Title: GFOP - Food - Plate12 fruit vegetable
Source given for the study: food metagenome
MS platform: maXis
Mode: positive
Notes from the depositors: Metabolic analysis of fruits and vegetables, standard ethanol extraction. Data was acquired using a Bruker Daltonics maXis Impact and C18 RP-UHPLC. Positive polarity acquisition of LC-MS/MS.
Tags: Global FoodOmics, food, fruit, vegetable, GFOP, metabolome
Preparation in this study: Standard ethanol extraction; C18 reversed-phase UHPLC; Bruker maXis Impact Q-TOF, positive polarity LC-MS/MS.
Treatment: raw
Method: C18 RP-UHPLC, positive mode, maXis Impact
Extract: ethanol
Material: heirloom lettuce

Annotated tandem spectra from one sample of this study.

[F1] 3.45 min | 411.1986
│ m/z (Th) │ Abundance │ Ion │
│ 411.199 │ 100 │ C23H25F2N4O+ (precursor) │
│ 409.183 │ 21 │  │
│ 306.116 │ 12 │  │
│ 251.125 │ 11 │  │
│ 147.042 │ 6 │  │
│ 119.049 │ 3 │ C8H7O+ │
│ 393.190 │ 3 │ C23H23F2N4+ (loss of H2O) │
│ 203.049 │ 2 │  │
│ 85.030 │ 2 │  │
│ 147.117 │ 2 │  │
│ 163.037 │ 2 │ C10H5F2+ │
│ 161.058 │ 2 │  │
Call: Level 4: C23H24F2N4O | [M+H]+.

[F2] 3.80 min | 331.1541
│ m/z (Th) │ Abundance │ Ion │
│ 137.060 │ 100 │ C8H9O2+ │
│ 151.075 │ 59 │ C9H11O2+ │
│ 253.086 │ 48 │ C16H13O3+ (loss of C3H10O2) │
│ 195.080 │ 48 │ C14H11O+ │
│ 227.106 │ 45 │ C15H15O2+ │
│ 253.122 │ 40 │ C17H17O2+ (loss of C2H6O3) │
│ 255.101 │ 35 │ C16H15O3+ (loss of C3H8O2) │
│ 225.092 │ 35 │ C15H13O2+ │
│ 285.113 │ 29 │ C17H17O4+ (loss of C2H6O) │
│ 161.059 │ 29 │ C10H9O2+ │
│ 221.097 │ 27 │ C16H13O+ │
│ 149.058 │ 27 │  │
│ 189.090 │ 22 │ C12H13O2+ │
│ 193.103 │ 21 │ C15H13+ │
│ 157.063 │ 21 │  │
│ 163.074 │ 19 │ C10H11O2+ │
│ 129.070 │ 19 │ C10H9+ │
│ 223.073 │ 18 │  │
│ 221.055 │ 16 │  │
│ 267.102 │ 16 │ C17H15O3+ (loss of C2H8O2) │
│ 174.066 │ 16 │  │
│ 119.049 │ 16 │ C8H7O+ │
Call: Composition C19H23O5+; not identified further. Estimated probability 1.00.

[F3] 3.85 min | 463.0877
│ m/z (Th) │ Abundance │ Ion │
│ 287.055 │ 100 │ C15H11O6+ │
│ 288.058 │ 17 │  │
│ 303.050 │ 11 │ C15H11O7+ │
Call: Composition C21H19O12+; not identified further. Class: Flavonoids. Estimated probability 0.99.
Candidates, with the chance of each: O=C(O)C1OC(Oc2cc3c(O)cc(O)cc3[o+]c2-c2ccc(O)c(O)c2)C(O)C(O)C1O as [M]+ (0.10); O=C(O)C1OC(Oc2cc(O)c3cc(O)c(-c4ccc(O)c(O)c4)[o+]c3c2)C(O)C(O)C1O as [M]+ (0.05); Luteolin 7-glucuronide, O=C(O)C1OC(Oc2cc(O)c3c(=O)cc(-c4ccc(O)c(O)c4)oc3c2)C(O)C(O)C1O as [M+H]+ (0.04); other (0.81)
